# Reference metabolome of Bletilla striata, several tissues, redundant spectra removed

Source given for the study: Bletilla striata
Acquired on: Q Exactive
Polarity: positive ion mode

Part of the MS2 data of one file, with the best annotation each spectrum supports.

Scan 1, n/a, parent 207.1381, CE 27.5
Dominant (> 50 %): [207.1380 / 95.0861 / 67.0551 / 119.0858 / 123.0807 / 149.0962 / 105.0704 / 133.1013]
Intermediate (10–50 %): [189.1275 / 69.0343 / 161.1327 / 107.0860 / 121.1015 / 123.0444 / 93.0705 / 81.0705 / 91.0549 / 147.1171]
Composition C13H19O2+; not identified further. Estimated probability 1.00.
Possible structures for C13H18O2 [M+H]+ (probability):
  4-Oxo-b-ionone, CC(=O)C=CC1=C(C)C(=O)CCC1(C)C, p=8%
  3,5,5-trimethyl-4-[(E)-3-oxobut-1-enyl]cyclohex-2-en-1-one, CC(=O)C=CC1C(C)=CC(=O)CC1(C)C, p=5%
  other, p=87%

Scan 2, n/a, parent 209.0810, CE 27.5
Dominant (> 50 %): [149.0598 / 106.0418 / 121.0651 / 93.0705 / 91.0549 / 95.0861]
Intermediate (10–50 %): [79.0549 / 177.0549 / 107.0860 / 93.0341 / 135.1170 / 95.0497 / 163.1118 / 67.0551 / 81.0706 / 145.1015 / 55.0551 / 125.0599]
Composition C11H13O4+; not identified further. Estimated probability 1.00.

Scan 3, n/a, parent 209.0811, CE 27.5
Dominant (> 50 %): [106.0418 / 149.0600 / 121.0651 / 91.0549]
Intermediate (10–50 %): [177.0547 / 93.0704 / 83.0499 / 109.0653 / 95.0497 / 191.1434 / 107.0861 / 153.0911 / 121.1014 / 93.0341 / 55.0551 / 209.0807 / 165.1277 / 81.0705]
Assigned ions: 149.0600 C9H9O2+, 121.0651 C8H9O+. Composition C11H13O4+; not identified further. Estimated probability 1.00.

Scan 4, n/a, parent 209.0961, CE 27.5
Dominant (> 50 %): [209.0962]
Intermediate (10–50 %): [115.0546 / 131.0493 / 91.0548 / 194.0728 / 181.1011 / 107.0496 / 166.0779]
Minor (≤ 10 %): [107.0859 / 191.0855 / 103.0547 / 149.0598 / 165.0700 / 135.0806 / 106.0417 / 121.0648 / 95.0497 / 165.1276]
Composition C15H13O+; not identified further. Estimated probability 1.00.

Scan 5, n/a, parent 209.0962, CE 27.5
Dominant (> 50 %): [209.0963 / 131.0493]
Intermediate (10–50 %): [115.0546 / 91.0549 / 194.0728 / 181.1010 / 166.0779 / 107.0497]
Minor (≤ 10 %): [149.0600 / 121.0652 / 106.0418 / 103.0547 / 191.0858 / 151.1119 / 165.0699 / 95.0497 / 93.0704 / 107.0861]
Peaks explained: 131.0493 C9H7O+, 115.0546 C9H7+. Composition C15H13O+; not identified further. Estimated probability 1.00.

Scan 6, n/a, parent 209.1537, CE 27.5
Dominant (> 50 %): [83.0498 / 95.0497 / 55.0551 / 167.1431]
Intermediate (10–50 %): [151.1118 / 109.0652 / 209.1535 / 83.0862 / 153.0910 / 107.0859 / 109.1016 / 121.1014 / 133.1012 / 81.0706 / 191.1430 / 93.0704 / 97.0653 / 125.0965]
Main product ions: 167.1431 C11H19O+, 95.0497 C6H7O+, 83.0498 C5H7O+, 55.0551 C4H7+. Composition C13H21O2+; not identified further. Estimated probability 1.00.

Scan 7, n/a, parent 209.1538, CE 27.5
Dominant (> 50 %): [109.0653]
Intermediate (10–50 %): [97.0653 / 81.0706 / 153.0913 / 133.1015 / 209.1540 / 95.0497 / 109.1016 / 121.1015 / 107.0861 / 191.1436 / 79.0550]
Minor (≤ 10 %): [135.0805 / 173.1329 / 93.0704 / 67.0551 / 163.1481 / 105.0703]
Composition C13H21O2+; not identified further. Estimated probability 1.00.

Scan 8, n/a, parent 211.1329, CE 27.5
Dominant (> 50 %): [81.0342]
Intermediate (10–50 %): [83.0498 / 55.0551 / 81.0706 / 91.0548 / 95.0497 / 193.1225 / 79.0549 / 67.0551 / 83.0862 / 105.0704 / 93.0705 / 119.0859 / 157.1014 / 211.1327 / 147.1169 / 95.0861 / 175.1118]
Composition C12H19O3+; not identified further. Estimated probability 1.00.
Possible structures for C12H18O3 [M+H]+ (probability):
  2-furan-octanoic acid, O=C(O)CCCCCCCc1ccco1, p=47%
  other, p=53%

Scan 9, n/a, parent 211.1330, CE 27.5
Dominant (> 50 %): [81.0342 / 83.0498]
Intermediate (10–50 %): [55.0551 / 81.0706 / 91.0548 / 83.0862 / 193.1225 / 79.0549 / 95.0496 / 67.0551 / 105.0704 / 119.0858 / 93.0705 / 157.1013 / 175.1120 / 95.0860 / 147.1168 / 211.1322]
Composition C12H19O3+; not identified further. Estimated probability 1.00.
Possible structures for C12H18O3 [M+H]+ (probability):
  2-furan-octanoic acid, O=C(O)CCCCCCCc1ccco1, p=47%
  other, p=53%

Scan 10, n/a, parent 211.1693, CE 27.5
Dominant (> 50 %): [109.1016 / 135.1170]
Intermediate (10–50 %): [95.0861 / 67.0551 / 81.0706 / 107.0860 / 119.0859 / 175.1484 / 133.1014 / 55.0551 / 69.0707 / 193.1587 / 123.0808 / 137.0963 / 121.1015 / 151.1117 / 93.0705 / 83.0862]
Composition C13H23O2+; not identified further. Estimated probability 1.00.

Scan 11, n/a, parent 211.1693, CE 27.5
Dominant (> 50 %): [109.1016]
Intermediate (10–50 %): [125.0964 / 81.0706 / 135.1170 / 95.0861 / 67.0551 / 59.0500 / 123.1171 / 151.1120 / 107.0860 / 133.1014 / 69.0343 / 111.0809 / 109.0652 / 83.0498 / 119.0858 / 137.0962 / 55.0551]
Composition C13H23O2+; not identified further. Estimated probability 1.00.

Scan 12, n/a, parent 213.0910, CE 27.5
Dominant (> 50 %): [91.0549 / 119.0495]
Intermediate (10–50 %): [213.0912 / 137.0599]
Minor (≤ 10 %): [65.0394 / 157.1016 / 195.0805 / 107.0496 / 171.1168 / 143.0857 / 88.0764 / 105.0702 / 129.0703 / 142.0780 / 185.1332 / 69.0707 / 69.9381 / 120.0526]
Composition C14H13O2+; not identified further. Estimated probability 1.00.

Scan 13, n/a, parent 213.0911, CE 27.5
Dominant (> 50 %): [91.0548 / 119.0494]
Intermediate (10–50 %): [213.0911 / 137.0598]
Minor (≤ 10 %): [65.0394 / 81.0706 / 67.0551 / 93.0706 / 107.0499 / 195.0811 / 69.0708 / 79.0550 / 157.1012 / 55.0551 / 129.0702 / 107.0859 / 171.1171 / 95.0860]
Fragment formulas: 119.0494 C8H7O+, 91.0548 C7H7+. Composition C14H13O2+; not identified further. Estimated probability 1.00.

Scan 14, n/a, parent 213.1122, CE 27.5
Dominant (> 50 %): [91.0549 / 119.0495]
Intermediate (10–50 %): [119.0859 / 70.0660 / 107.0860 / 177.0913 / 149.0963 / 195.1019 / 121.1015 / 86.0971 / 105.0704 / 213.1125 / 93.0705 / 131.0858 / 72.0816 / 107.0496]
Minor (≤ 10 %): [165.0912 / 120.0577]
Level 4: C11H16O4 | [M+H]+.

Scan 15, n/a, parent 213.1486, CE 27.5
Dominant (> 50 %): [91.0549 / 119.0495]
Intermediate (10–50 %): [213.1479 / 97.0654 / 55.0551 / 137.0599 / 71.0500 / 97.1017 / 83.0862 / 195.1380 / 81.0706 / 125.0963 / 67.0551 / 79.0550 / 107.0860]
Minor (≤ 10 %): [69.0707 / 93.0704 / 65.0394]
Peaks explained: 97.0654 C6H9O+, 91.0549 C7H7+. Composition C12H21O3+; not identified further. Estimated probability 1.00.

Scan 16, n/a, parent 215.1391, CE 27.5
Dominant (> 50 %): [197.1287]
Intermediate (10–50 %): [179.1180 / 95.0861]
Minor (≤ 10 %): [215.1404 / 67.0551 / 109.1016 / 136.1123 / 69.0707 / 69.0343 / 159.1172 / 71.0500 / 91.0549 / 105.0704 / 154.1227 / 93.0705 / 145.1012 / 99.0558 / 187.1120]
Ion C10H19N2O3+, likely [M+H]+ of C10H18N2O3; structure open. Estimated probability 0.96.
Possible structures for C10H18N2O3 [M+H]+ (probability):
  Dethiobiotin, CC1NC(=O)NC1CCCCCC(=O)O, p=30%
  6-(2-oxo-1,3-diazinan-4-yl)hexanoic acid, O=C(O)CCCCCC1CCNC(=O)N1, p=9%
  CCC1NC(=O)NC1CCCCC(=O)O (in silico), p=6%
  6-[(4R,5R)-5-(hydroxymethyl)-2-oxoimidazolidin-4-yl]hexanal, O=CCCCCCC1NC(=O)NC1CO, p=3%
  other, p=52%

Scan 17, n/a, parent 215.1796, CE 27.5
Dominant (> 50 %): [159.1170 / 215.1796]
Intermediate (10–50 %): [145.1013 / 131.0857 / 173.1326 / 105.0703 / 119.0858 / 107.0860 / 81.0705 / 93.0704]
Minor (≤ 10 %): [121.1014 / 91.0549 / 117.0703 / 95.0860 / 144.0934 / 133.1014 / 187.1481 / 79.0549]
Main product ions: 159.1170 C12H15+, 145.1013 C11H13+. Composition C16H23+; not identified further. Estimated probability 1.00.

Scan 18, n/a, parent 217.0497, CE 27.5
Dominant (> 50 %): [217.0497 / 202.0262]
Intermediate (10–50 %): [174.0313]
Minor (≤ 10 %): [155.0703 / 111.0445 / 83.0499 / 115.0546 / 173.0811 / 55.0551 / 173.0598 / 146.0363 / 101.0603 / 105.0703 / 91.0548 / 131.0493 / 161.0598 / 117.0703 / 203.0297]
C12H8O4, [M+H]+: Bergapten or an isomer (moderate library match). COc1c2ccoc2cc2oc(=O)ccc12 Ambiguous: Isobergaptene (COc1cc2occc2c2oc(=O)ccc12) fits too.

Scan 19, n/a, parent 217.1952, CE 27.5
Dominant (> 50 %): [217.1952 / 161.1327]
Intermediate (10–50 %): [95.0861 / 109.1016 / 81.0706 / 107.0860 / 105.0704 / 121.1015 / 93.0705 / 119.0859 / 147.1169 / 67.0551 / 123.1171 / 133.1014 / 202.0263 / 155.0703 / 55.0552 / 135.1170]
Composition C16H25+; not identified further. Estimated probability 1.00.

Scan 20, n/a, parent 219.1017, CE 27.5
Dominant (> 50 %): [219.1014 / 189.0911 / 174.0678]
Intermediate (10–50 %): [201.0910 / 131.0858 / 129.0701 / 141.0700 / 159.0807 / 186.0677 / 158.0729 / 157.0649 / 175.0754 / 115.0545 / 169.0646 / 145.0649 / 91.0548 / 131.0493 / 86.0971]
The ion is best explained as C13H15O3+.
